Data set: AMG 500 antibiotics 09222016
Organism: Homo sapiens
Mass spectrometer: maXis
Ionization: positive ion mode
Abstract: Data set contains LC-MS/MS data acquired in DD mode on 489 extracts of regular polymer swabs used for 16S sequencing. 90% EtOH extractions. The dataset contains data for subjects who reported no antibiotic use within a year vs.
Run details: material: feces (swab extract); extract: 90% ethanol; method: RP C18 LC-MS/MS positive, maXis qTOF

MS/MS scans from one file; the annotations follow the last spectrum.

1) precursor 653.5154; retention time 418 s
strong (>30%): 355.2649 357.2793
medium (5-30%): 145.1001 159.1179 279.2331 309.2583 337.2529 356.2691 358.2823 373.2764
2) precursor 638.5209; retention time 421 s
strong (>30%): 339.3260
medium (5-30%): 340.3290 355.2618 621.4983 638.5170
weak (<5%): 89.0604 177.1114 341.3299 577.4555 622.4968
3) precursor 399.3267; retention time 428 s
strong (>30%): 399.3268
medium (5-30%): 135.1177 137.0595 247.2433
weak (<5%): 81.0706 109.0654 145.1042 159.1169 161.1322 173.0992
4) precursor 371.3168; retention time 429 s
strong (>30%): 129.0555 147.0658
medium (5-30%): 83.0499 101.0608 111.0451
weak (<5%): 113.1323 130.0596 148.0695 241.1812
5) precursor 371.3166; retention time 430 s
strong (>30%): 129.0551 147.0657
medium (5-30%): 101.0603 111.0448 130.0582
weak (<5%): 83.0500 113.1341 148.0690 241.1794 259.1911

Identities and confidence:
1 (653.5154): C42H69O5+; most likely C42H68O5 as [M+H]+. No structure assigned. Likely class: Steroids and steroid derivatives.
Peak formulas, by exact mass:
  373.2764 = C24H37O3+
  357.2793 = C24H37O2+
  355.2649 = C24H35O2+
  337.2529 = C24H33O+
  309.2583 = C23H33+
  279.2331 = C18H31O2+
  159.1179 = C12H15+
Candidates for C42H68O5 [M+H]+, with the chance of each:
  CCCCCC=CCC=CCC=CCCCCC(=O)OC1CCC2(C)C(CCC3C2CC(O)C2(C)C(C(C)CCC(=O)O)CCC32)C1 (in silico), p=0.16
  something else, p=0.84
2 (638.5209): C34H72NO9+; most likely C34H68O9 as [M+NH4]+. No structure assigned.
Peak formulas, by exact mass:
  638.5170 = C34H72NO9+ precursor
  621.4983 = C34H69O9+ (NH3 lost)
  339.3260 = C22H43O2+
Candidates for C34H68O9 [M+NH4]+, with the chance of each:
  CCCCCCCCCCCCCCCCCCCC(=O)OCCOCCOCCOCCOCCOCCOCCO (in silico), p=0.18
  CCCCCCCCC=CCCCCCCCCOCCOCCOCCOCCOCCOCCOCCOCCO, p=0.07
  something else, p=0.75
3 (399.3267): Composition C27H43O2+; not identified further. Likely class: Steroids and steroid derivatives.
Peak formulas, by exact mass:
  399.3268 = C27H43O2+ precursor
  247.2433 = C18H31+
  161.1322 = C12H17+
  159.1169 = C12H15+
  137.0595 = C8H9O2+
  135.1177 = C10H15+
  109.0654 = C7H9O+
  81.0706 = C6H9+
Candidates, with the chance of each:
  Calcitriol, C=C1C(=CC=C2CCCC3(C)C2CCC3C(C)CCCC(C)(C)O)CC(O)CC1O as [M+H-H2O]+, p=0.07
  CC(C)=CCC(O)C(C)C1CCC2C3CCC4=CC(=O)CCC4(C)C3CCC12C as [M+H]+, p=0.06
  CC(C)CCCC(C)C1CCC2C3CCC45OC4C(=O)C=CC5(C)C3CCC12C as [M+H]+, p=0.05
  CC1=C(C=CC2=CCCC3(C)C2CCC3C(C)CCCC(C)C)CC(O)CC1=O as [M+H]+, p=0.04
  something else, p=0.78
4 (371.3168): Level 2: Di(2-ethylhexyl) adipate | C22H42O4 | [M+H]+ | CCCCC(CC)COC(=O)CCCCC(=O)OCC(CC)CCCC. Belongs to Lipids and lipid-like molecules > Fatty Acyls.
Peak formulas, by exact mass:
  241.1812 = C14H25O3+
  147.0658 = C6H11O4+
  129.0555 = C6H9O3+
  111.0451 = C6H7O2+
  101.0608 = C5H9O2+
5 (371.3166): Neutral formula C22H42O4 ([M+H]+); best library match Di(2-ethylhexyl) adipate, SMILES CCCCC(CC)COC(=O)CCCCC(=O)OCC(CC)CCCC. (Lipids and lipid-like molecules / Fatty Acyls).
Peak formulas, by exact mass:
  259.1911 = C14H27O4+
  241.1794 = C14H25O3+
  147.0657 = C6H11O4+
  129.0551 = C6H9O3+
  111.0448 = C6H7O2+
  101.0603 = C5H9O2+
